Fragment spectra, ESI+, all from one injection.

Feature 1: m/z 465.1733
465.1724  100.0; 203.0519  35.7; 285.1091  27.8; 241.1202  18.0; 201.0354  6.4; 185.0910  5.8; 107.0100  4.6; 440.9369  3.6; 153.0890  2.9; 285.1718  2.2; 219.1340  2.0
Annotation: Ion C21H30NaO10+, likely [M+Na]+ of C21H30O10; structure open. Eluted at 0.9 min.
Peak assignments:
- 107.0100 C4H4NaO2+
- 153.0890 C7H14NaO2+
- 201.0354 C6H10NaO6+
- 203.0519 C6H12NaO6+
- 219.1340 C12H20NaO2+
- 285.1091 C15H18NaO4+
- 465.1724 C21H30NaO10+ precursor

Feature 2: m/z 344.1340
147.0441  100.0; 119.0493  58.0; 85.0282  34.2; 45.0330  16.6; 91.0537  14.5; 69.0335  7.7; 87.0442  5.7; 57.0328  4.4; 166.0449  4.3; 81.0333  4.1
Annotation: Ion C15H22NO8+, likely [M+NH4]+ of C15H18O8; structure open. Eluted at 1.0 min.
Peak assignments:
- 45.0330 C2H5O+
- 57.0328 C3H5O+
- 69.0335 C4H5O+
- 81.0333 C5H5O+
- 85.0282 C4H5O2+
- 87.0442 C4H7O2+
- 91.0537 C7H7+
- 119.0493 C8H7O+
- 147.0441 C9H7O2+

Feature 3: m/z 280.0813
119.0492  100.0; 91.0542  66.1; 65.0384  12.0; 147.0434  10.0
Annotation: Ion formula C13H14NO6+; adduct and structure open. Eluted at 1.2 min.
Peak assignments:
- 65.0384 C5H5+
- 91.0542 C7H7+
- 119.0492 C8H7O+
- 147.0434 C9H7O2+

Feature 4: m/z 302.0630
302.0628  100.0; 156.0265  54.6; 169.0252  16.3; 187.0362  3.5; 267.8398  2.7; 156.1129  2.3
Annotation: Ion C13H13NNaO6+, likely [M+Na]+ of C13H13NO6; structure open. Eluted at 1.2 min.
Peak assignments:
- 156.0265 C4H7NNaO4+
- 169.0252 C9H6NaO2+
- 187.0362 C9H8NaO3+
- 302.0628 C13H13NNaO6+ precursor
Chance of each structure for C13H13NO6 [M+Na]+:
- N-Coumaroyl-aspartic acid, O=C(O)CC(NC(=O)C=Cc1ccc(O)cc1)C(=O)O (0.21)
- O=C(O)CN(CC(=O)O)C(=O)C=Cc1ccc(O)cc1 (0.09)
- O=C(O)CC(NC(=O)C=Cc1ccccc1O)C(=O)O (in silico) (0.04)
- other (0.66)

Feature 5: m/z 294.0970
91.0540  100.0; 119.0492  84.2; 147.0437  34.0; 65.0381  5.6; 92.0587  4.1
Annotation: Best ion formula, uncertain: C14H16NO6+. Eluted at 1.3 min.
Peak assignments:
- 65.0381 C5H5+
- 91.0540 C7H7+
- 119.0492 C8H7O+
- 147.0437 C9H7O2+

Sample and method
Species: Thapsia garganica
Preparation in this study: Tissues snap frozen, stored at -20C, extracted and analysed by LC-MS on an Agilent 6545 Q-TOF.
Dataset: Thapsia Chemical Defense
